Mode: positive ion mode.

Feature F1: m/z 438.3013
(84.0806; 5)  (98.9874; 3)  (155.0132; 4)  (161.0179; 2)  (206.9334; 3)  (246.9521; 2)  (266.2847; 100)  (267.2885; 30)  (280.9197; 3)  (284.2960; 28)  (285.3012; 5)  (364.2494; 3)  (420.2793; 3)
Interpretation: Ion C21H45NO6P+, likely [M+H]+ of C21H44NO6P; structure open. Likely class: Glycerophospholipids. Elutes at 6.8 min.
Peak formulas, by exact mass: 84.0806 C5H10N+; 266.2847 C18H36N+; 284.2960 C18H38NO+

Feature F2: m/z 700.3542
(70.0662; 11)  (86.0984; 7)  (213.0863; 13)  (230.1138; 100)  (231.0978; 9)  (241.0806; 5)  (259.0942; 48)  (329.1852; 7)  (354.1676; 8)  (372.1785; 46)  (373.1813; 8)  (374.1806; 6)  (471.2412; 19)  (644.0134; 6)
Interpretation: Ion C30H50N7O12+, likely [M+H]+ of C30H49N7O12; structure open. Likely class: Carboxylic acids and derivatives. Elutes at 3.1 min.
Peak formulas, by exact mass: 70.0662 C4H8N+; 241.0806 C5H13N4O7+
Possible structures for C30H49N7O12 [M+H]+ (probability): CCC(C)C(NC(=O)C(CCC(=O)O)NC(=O)C(N)CCC(=O)O)C(=O)NC(C(=O)N1CCCC1C(=O)NC(CC(N)=O)C(=O)O)C(C)C 49%; other 51%

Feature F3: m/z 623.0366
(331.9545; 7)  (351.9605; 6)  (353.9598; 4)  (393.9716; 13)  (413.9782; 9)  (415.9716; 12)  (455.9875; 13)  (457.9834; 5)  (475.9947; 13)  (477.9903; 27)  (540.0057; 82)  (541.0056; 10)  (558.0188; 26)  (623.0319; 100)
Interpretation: Unassigned. Elutes at 5.9 min.

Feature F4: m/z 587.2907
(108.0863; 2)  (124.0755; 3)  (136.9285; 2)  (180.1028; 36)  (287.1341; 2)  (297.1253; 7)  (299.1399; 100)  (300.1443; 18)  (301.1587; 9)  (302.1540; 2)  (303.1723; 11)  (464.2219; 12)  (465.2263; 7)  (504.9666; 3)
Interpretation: Ion C33H39N4O6+, likely [M+H]+ of C33H38N4O6; structure open. Likely class: Tetrapyrroles and derivatives. Elutes at 7.2 min.
Peak formulas, by exact mass: 180.1028 C10H14NO2+; 297.1253 C17H17N2O3+; 299.1399 C17H19N2O3+; 301.1587 C17H21N2O3+; 303.1723 C17H23N2O3+; 464.2219 C26H30N3O5+
Possible structures for C33H38N4O6 [M+H]+ (probability): C=CC1=C(C)C(=Cc2[nH]c(Cc3[nH]c(CC4NC(=O)C(C)=C4C=C)c(C)c3CCC(=O)O)c(CCC(=O)O)c2C)NC1=O 44%; other 56%

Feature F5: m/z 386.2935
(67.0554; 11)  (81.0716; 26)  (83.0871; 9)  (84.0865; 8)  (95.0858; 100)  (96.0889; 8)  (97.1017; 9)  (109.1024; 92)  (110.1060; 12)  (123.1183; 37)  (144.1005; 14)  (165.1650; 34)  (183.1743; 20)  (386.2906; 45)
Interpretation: Composition C21H40NO5+; not identified further. Elutes at 5.6 min.
Peak formulas, by exact mass: 67.0554 C5H7+; 81.0716 C6H9+; 83.0871 C6H11+; 95.0858 C7H11+; 97.1017 C7H13+; 109.1024 C8H13+; 123.1183 C9H15+; 165.1650 C12H21+; 386.2906 C21H40NO5+ precursor

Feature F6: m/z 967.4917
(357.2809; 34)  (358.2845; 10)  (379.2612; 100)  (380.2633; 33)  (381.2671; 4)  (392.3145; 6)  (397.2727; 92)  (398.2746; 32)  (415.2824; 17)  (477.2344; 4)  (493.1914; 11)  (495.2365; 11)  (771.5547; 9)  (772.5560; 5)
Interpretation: Composition C48H80NaO14S2+; not identified further. Likely class: Steroids and steroid derivatives. Elutes at 5.0 min.
Peak formulas, by exact mass: 379.2612 C24H36NaO2+; 397.2727 C24H38NaO3+; 415.2824 C24H40NaO4+

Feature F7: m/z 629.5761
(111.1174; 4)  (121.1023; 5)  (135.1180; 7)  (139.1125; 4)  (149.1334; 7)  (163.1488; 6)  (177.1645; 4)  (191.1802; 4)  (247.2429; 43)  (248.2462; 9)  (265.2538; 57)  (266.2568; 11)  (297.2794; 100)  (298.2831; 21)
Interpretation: Composition C38H77O6+; not identified further. Likely class: Fatty Acyls. Elutes at 8.6 min.
Peak formulas, by exact mass: 121.1023 C9H13+; 135.1180 C10H15+; 149.1334 C11H17+; 163.1488 C12H19+; 247.2429 C18H31+; 265.2538 C18H33O+; 297.2794 C19H37O2+

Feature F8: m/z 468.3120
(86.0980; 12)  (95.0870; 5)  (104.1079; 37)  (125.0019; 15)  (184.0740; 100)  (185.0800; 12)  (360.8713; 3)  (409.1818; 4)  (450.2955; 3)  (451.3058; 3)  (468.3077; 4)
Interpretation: Level 3: LPC 14:0 | C22H46NO7P | [M+H]+. Elutes at 6.1 min.
Peak formulas, by exact mass: 86.0980 C5H12N+; 95.0870 C7H11+; 104.1079 C5H14NO+; 125.0019 C2H6O4P+; 184.0740 C5H15NO4P+; 468.3077 C22H47NO7P+ precursor

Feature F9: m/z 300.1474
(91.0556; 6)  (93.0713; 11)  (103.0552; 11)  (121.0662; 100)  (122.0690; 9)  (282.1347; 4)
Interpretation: Composition C14H22NO6+; not identified further. Elutes at 0.6 min.
Peak formulas, by exact mass: 91.0556 C7H7+; 93.0713 C7H9+; 103.0552 C8H7+; 121.0662 C8H9O+

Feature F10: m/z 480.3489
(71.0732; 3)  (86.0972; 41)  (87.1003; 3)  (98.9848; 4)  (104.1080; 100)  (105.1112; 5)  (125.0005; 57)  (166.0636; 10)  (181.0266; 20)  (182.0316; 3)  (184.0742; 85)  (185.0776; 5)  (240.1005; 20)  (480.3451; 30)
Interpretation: Composition C24H51NO6P+; not identified further. Likely class: Glycerophospholipids. Elutes at 6.9 min.
Peak formulas, by exact mass: 86.0972 C5H12N+; 98.9848 H4O4P+; 104.1080 C5H14NO+; 125.0005 C2H6O4P+; 166.0636 C5H13NO3P+; 181.0266 C5H10O5P+; 184.0742 C5H15NO4P+; 240.1005 C8H19NO5P+; 480.3451 C24H51NO6P+ precursor

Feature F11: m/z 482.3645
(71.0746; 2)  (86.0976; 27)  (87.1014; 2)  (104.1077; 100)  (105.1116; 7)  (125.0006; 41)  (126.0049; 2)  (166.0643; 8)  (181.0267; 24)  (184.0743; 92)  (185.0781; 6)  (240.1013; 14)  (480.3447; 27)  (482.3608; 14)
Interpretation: Level 3: C24H52NO6P | [M+H]+ | LPC O-16:0 or isomer. The spectrum gives chain length, not branching or attachment site. Elutes at 6.9 min.
Peak formulas, by exact mass: 86.0976 C5H12N+; 104.1077 C5H14NO+; 125.0006 C2H6O4P+; 166.0643 C5H13NO3P+; 184.0743 C5H15NO4P+; 482.3608 C24H53NO6P+ precursor

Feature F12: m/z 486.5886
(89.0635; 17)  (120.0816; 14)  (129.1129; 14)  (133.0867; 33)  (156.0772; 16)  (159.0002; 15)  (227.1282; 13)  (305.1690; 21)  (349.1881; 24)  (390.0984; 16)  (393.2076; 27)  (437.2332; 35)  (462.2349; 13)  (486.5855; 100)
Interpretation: No confident match or formula. Elutes at 4.1 min.

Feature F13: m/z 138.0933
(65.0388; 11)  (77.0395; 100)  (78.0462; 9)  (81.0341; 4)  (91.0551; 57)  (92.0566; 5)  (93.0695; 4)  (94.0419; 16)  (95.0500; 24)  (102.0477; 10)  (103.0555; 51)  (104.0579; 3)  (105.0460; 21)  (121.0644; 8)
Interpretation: Composition C8H12NO+; not identified further. Elutes at 0.6 min.
Peak formulas, by exact mass: 65.0388 C5H5+ loss of C3H7NO; 77.0395 C6H5+ loss of C2H7NO; 91.0551 C7H7+ loss of CH5NO; 93.0695 C7H9+ loss of CH3NO; 94.0419 C6H6O+•; 95.0500 C6H7O+ loss of C2H5N; 102.0477 C8H6+•; 103.0555 C8H7+ loss of H2O + NH3

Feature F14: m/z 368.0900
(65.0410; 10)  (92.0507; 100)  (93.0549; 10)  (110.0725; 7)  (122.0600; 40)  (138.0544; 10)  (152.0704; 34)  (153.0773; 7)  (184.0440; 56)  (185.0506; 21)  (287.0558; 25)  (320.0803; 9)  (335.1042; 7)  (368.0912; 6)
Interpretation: Pantoprazole sulfide, C16H15F2N3O3S, [M+H]+, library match (level 2). SMILES COc1ccnc(CSc2nc3cc(OC(F)F)ccc3[nH]2)c1OC. Elutes at 4.4 min.
Peak formulas, by exact mass: 65.0410 C2H6FO+; 122.0600 C7H8NO+; 368.0912 C16H16F2N3O3S+ precursor

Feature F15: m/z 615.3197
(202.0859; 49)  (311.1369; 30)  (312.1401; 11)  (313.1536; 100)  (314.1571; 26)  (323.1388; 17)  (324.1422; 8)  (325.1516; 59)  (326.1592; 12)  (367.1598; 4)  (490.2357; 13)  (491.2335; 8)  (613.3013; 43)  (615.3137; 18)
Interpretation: Ion C33H44N4NaO6+, likely [M+Na]+ of C33H44N4O6; structure open. Elutes at 5.7 min.
Peak formulas, by exact mass: 202.0859 C10H13NNaO2+; 326.1592 C14H25NNaO6+; 367.1598 C14H24N4NaO6+; 615.3137 C33H44N4NaO6+ precursor
Possible structures for C33H44N4O6 [M+Na]+ (probability): CCC1=C(C)C(Cc2[nH]c(Cc3[nH]c(CC4NC(=O)C(CC)=C4C)c(C)c3CCC(=O)O)c(CCC(=O)O)c2C)NC1=O 27%; Urobilinogen, CCC1=C(C)C(Cc2[nH]c(Cc3[nH]c(CC4NC(=O)C(C)=C4CC)c(C)c3CCC(=O)O)c(CCC(=O)O)c2C)NC1=O 26%; other 47%

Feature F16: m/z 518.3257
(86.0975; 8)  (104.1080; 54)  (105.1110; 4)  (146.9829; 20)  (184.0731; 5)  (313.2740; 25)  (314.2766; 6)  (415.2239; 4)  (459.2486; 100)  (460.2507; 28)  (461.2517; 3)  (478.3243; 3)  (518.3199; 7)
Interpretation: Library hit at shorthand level: LPC 16:0 | C24H50NO7P | [M+Na]+. Elutes at 6.7 min.
Peak formulas, by exact mass: 86.0975 C5H12N+; 104.1080 C5H14NO+; 146.9829 C2H5NaO4P+; 313.2740 C19H37O3+; 415.2239 C19H37NaO6P+; 459.2486 C21H41NaO7P+ loss of C3H9N; 518.3199 C24H50NNaO7P+ precursor

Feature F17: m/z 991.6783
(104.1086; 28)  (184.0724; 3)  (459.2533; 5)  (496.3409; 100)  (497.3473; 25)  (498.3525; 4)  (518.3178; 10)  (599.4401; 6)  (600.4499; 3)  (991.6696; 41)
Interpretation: Composition C48H101N2O14P2+; not identified further. Likely class: Glycerophospholipids. Elutes at 6.7 min.
Peak formulas, by exact mass: 104.1086 C5H14NO+; 991.6696 C48H101N2O14P2+ precursor

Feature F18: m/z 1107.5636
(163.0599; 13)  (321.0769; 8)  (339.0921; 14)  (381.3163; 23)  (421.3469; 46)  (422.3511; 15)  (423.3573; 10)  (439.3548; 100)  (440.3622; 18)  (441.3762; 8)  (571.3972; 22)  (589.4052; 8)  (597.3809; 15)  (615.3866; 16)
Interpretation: Level 3: C53H86O24 | [M+H]+ | OC1C(OC2C(O)C(C)(C)CC3C4=CCC5C6(C)CCC(OC7OC(C(=O)O)C(O)C(O)C7OC7OC(CO)C(O)C(O)C7O)C(C)(CO)C6CCC5(C)C4(C)CCC32C)OCC(O)C1OC1OC(CO)C(O)C(O)C1O or isomer. Compound class: Prenol lipids. Elutes at 4.5 min.
Peak formulas, by exact mass: 321.0769 C19H13O5+; 421.3469 C30H45O+

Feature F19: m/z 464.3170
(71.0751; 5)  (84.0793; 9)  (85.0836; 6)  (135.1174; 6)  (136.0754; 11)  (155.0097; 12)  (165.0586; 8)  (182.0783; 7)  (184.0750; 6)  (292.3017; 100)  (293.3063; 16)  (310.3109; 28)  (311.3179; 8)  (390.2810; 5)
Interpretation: Ion C23H47NO6P+, likely [M+H]+ of C23H46NO6P; structure open. Likely class: Glycerophospholipids. Elutes at 7.0 min.
Peak formulas, by exact mass: 135.1174 C10H15+; 184.0750 C5H15NO4P+; 292.3017 C20H38N+; 310.3109 C20H40NO+; 390.2810 C20H41NO4P+ loss of C3H6O2
Possible structures for C23H46NO6P [M+H]+ (probability): CCCCCC=CCC=CCCCCCCCCNCCOP(=O)(O)OCC(O)CO (in silico) 14%; other 86%

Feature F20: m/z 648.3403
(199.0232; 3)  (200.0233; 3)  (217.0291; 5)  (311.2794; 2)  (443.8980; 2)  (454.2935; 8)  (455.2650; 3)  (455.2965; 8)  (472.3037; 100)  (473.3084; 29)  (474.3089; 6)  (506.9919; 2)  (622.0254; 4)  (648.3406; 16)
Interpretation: Ion C32H51NNaO11+, likely [M+Na]+ of C32H51NO11; structure open. Likely class: Steroids and steroid derivatives. Elutes at 4.7 min.
Possible structures for C32H51NO11 [M+Na]+ (probability): Glycochenodeoxycholic acid 3-glucuronide, CC(CCC(=O)NCC(=O)O)C1CCC2C3C(O)CC4CC(OC5OC(C(=O)O)C(O)C(O)C5O)CCC4(C)C3CCC12C 14%; CC(CCC(=O)NCC(=O)O)C1CCC2C3CCC4CC(OC5OC(C(=O)O)C(O)C(O)C5O)CCC4(C)C3CC(O)C12C (in silico) 10%; other 76%

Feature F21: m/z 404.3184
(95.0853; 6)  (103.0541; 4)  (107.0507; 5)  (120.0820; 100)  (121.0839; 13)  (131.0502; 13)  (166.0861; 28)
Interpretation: Neutral formula C25H41NO3 ([M+H]+); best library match Phe-C16:0, SMILES CCCCCCCCCCCCCCCC(=O)NC(Cc1ccccc1)C(=O)O. The spectrum does not separate it from FA 16:0 amide of phenylalanine. Elutes at 8.7 min.
Peak formulas, by exact mass: 95.0853 C7H11+; 103.0541 C8H7+; 107.0507 C7H7O+; 120.0820 C8H10N+; 131.0502 C9H7O+

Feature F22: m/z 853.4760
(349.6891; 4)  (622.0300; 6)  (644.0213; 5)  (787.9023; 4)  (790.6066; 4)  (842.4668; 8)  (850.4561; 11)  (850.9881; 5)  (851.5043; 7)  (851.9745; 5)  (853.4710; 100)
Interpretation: No confident match or formula. Elutes at 4.2 min.

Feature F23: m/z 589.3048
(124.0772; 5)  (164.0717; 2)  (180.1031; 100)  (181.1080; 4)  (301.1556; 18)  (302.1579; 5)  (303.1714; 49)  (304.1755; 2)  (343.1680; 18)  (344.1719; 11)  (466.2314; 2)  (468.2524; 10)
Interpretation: Ion C33H41N4O6+, likely [M+H]+ of C33H40N4O6; structure open. Elutes at 5.7 min.
Peak formulas, by exact mass: 124.0772 C7H10NO+; 180.1031 C10H14NO2+; 301.1556 C17H21N2O3+; 303.1714 C17H23N2O3+; 343.1680 C19H23N2O4+; 344.1719 C14H24N4O6+•; 468.2524 C26H34N3O5+
Possible structures for C33H40N4O6 [M+H]+ (probability): C=CC1=C(C)C(Cc2[nH]c(Cc3[nH]c(CC4NC(=O)C(C)=C4C=C)c(C)c3CCC(=O)O)c(CCC(=O)O)c2C)NC1=O 40%; C=CC1=C(C)C(Cc2[nH]c(Cc3[nH]c(CC4NC(=O)C(C=C)=C4C)c(C)c3CCC(=O)O)c(CCC(=O)O)c2C)NC1=O (in silico) 3%; other 57%

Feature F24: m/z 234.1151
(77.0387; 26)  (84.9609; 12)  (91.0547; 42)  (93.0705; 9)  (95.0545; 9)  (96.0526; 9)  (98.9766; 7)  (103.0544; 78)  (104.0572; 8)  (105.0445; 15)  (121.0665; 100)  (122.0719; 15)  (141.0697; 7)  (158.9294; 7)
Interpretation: Composition C13H16NO3+; not identified further. Elutes at 3.1 min.
Peak formulas, by exact mass: 77.0387 C6H5+; 91.0547 C7H7+; 93.0705 C7H9+; 103.0544 C8H7+; 121.0665 C8H9O+

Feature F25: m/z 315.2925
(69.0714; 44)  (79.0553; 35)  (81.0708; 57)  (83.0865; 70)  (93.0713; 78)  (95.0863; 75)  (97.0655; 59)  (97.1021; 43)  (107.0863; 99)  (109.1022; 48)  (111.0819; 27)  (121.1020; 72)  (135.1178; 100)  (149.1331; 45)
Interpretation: Ion C19H39O3+, likely [M+H]+ of C19H38O3; structure open. Elutes at 8.6 min.
Peak formulas, by exact mass: 69.0714 C5H9+; 79.0553 C6H7+; 81.0708 C6H9+; 83.0865 C6H11+; 93.0713 C7H9+; 95.0863 C7H11+; 97.0655 C6H9O+; 97.1021 C7H13+; 107.0863 C8H11+; 109.1022 C8H13+; 111.0819 C7H11O+; 121.1020 C9H13+; 135.1178 C10H15+; 149.1331 C11H17+

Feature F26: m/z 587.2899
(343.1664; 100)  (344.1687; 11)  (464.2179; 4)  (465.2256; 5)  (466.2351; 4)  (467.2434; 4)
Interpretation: Ion C33H39N4O6+, likely [M+H]+ of C33H38N4O6; structure open. Elutes at 4.4 min.
Peak formulas, by exact mass: 343.1664 C19H23N2O4+; 466.2351 C26H32N3O5+
Possible structures for C33H38N4O6 [M+H]+ (probability): C=CC1=C(C)C(Cc2[nH]c(C=C3N=C(CC4NC(=O)C(C)=C4C=C)C(C)=C3CCC(=O)O)c(CCC(=O)O)c2C)NC1=O (in silico) 13%; other 87%

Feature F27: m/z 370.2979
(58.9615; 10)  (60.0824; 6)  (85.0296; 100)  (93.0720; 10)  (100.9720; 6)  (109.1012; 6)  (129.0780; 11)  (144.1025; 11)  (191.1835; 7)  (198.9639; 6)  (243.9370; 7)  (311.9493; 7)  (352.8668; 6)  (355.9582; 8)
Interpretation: Composition C21H40NO4+; not identified further. Elutes at 6.2 min.
Peak formulas, by exact mass: 85.0296 C4H5O2+; 109.1012 C8H13+; 144.1025 C7H14NO2+

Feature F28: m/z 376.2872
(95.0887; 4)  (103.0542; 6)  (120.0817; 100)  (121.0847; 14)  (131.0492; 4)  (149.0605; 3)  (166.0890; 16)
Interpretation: Neutral formula C23H37NO3 ([M+H]+); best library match N-Tetradecanoylphenylalanine, SMILES CCCCCCCCCCCCCC(=O)NC(Cc1ccccc1)C(=O)O. Chain, branch and double-bond positions are not determined. Elutes at 8.1 min.
Peak formulas, by exact mass: 103.0542 C8H7+; 120.0817 C8H10N+; 131.0492 C9H7O+; 149.0605 C9H9O2+

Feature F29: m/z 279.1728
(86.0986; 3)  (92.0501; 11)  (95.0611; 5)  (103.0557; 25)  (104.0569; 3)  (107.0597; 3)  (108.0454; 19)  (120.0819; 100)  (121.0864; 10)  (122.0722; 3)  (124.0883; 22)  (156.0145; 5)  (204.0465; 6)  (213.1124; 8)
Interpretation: Ion C15H23N2O3+, likely [M+H]+ of C15H22N2O3; structure open. Likely class: Carboxylic acids and derivatives. Elutes at 3.3 min.
Peak formulas, by exact mass: 92.0501 C6H6N+; 95.0611 C5H7N2+; 103.0557 C8H7+; 108.0454 C6H6NO+; 120.0819 C8H10N+
Possible structures for C15H22N2O3 [M+H]+ (probability): H-Phe-Leu-OH, CC(C)CC(NC(=O)C(N)Cc1ccccc1)C(=O)O 6%; Phenylalanylisoleucine, CCC(C)C(NC(=O)C(N)Cc1ccccc1)C(=O)O 4%; other 90%

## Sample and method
Sample origin: Homo sapiens
Instrument: maXis
Preparation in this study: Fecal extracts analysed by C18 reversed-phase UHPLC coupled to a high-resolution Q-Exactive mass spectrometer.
Material: feces
Clinical group: Crohn's disease
Dataset: IBD Severity Part 2 Human Samples
Tags: Human, IBD, Fecal, Serum
